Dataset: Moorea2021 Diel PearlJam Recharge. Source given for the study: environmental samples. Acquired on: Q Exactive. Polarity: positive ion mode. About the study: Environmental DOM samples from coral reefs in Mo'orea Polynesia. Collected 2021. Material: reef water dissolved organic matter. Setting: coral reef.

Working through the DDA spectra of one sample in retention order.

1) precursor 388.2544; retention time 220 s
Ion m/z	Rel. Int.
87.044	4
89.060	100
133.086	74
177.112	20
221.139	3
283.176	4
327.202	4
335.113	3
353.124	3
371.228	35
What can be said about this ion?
C16H34O9, seen as [M+NH4]+; assigned to Octaethylene glycol, OCCOCCOCCOCCOCCOCCOCCOCCO. Likely class: Organooxygen compounds. Confidence 0.91.
Possible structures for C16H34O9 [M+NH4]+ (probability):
Octaethylene glycol, OCCOCCOCCOCCOCCOCCOCCOCCO: 0.91
other: 0.09
Peaks:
m/z 87.044 C4H7O2+
m/z 89.060 C4H9O2+
m/z 133.086 C6H13O3+
m/z 177.112 C8H17O4+
m/z 283.176 C12H27O7+
m/z 371.228 C16H35O9+ (NH3 lost)

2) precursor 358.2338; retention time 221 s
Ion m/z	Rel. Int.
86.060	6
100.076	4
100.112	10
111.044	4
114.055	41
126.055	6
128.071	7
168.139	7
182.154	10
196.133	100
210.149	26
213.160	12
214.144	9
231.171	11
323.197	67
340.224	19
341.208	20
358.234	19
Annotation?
Likely formula C17H31N3O5 ([M+H]+, ion C17H32N3O5+). Confidence 0.95.
Peaks:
m/z 86.060 C4H8NO+
m/z 100.112 C6H14N+
m/z 111.044 C6H7O2+
m/z 114.055 C5H8NO2+
m/z 126.055 C6H8NO2+
m/z 128.071 C6H10NO2+
m/z 168.139 C10H18NO+
m/z 182.154 C11H20NO+
m/z 196.133 C11H18NO2+
m/z 210.149 C12H20NO2+
m/z 213.160 C11H21N2O2+
m/z 214.144 C11H20NO3+
m/z 231.171 C11H23N2O3+
m/z 323.197 C17H27N2O4+ (H2O + NH3 lost)
m/z 340.224 C17H30N3O4+ (H2O lost)
m/z 341.208 C17H29N2O5+ (NH3 lost)
m/z 358.234 C17H32N3O5+ precursor

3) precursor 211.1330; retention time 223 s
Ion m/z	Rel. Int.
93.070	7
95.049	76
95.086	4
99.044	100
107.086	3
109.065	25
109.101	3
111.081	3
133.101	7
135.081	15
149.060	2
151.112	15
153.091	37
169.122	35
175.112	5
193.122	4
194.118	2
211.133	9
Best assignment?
Composition C12H19O3+; not identified further. Confidence 1.00.
Peaks:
m/z 93.070 C7H9+
m/z 95.049 C6H7O+
m/z 99.044 C5H7O2+
m/z 109.065 C7H9O+
m/z 133.101 C10H13+ (C2H6O3 lost)
m/z 135.081 C9H11O+ (C3H8O2 lost)
m/z 151.112 C10H15O+ (C2H4O2 lost)
m/z 153.091 C9H13O2+ (C3H6O lost)
m/z 169.122 C10H17O2+ (C2H2O lost)
m/z 175.112 C12H15O+ (2 H2O lost)
m/z 211.133 C12H19O3+ precursor

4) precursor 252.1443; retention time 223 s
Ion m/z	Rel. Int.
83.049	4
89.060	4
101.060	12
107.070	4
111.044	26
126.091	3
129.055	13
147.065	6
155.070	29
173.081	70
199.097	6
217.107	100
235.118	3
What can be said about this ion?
Composition C10H22NO6+; not identified further. Confidence 1.00.
Peaks:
m/z 83.049 C5H7O+
m/z 89.060 C4H9O2+
m/z 101.060 C5H9O2+
m/z 107.070 C4H11O3+
m/z 111.044 C6H7O2+
m/z 129.055 C6H9O3+
m/z 147.065 C6H11O4+
m/z 155.070 C8H11O3+ (C2H11NO3 lost)
m/z 173.081 C8H13O4+ (C2H9NO2 lost)
m/z 199.097 C10H15O4+ (2 H2O + NH3 lost)
m/z 217.107 C10H17O5+ (H2O + NH3 lost)

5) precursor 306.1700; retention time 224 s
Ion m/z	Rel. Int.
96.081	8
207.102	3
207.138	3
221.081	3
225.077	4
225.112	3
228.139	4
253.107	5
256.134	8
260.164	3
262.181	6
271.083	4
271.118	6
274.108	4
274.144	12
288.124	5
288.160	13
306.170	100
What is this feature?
Likely formula C17H23NO4 ([M+H]+, ion C17H24NO4+). Confidence 0.85.
Peaks:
m/z 96.081 C6H10N+
m/z 207.102 C12H15O3+ (C5H9NO lost)
m/z 207.138 C13H19O2+ (C4H5NO2 lost)
m/z 221.081 C12H13O4+ (C5H11N lost)
m/z 225.112 C12H17O4+ (C5H7N lost)
m/z 228.139 C15H18NO+ (C2H6O3 lost)
m/z 256.134 C16H18NO2+ (CH6O2 lost)
m/z 260.164 C16H22NO2+ (CH2O2 lost)
m/z 262.181 C16H24NO2+ (CO2 lost)
m/z 274.144 C16H20NO3+ (CH4O lost)
m/z 288.160 C17H22NO3+ (H2O lost)
m/z 306.170 C17H24NO4+ precursor

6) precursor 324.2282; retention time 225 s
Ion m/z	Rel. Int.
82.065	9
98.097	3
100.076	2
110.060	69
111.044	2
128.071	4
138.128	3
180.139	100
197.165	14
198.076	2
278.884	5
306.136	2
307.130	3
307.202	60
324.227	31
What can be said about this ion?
Composition C17H30N3O3+; not identified further. Confidence 0.97.
Peaks:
m/z 82.065 C5H8N+
m/z 110.060 C6H8NO+
m/z 180.139 C11H18NO+
m/z 197.165 C11H21N2O+
m/z 307.202 C17H27N2O3+ (NH3 lost)
m/z 324.227 C17H30N3O3+ precursor

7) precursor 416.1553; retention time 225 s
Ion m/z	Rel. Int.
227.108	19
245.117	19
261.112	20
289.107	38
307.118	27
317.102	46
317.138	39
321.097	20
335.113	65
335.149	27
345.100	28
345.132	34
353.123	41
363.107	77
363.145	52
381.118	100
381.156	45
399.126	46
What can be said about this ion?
Likely formula C18H22O10 ([M+NH4]+, ion C18H26NO10+). Confidence 0.98.
Peaks:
m/z 245.117 C15H17O3+
m/z 261.112 C15H17O4+
m/z 289.107 C16H17O5+
m/z 307.118 C16H19O6+
m/z 317.102 C17H17O6+ (CH9NO4 lost)
m/z 321.097 C16H17O7+ (C2H9NO3 lost)
m/z 335.113 C17H19O7+ (CH7NO3 lost)
m/z 353.123 C17H21O8+ (CH5NO2 lost)
m/z 363.107 C18H19O8+ (2 H2O + NH3 lost)
m/z 381.118 C18H21O9+ (H2O + NH3 lost)

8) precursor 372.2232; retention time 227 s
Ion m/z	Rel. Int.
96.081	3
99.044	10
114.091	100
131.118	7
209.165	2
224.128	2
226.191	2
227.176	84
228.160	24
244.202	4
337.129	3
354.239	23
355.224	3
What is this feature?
Composition C15H34NO9+; not identified further. Confidence 0.99.
Peaks:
m/z 99.044 C5H7O2+
m/z 228.160 C12H22NO3+
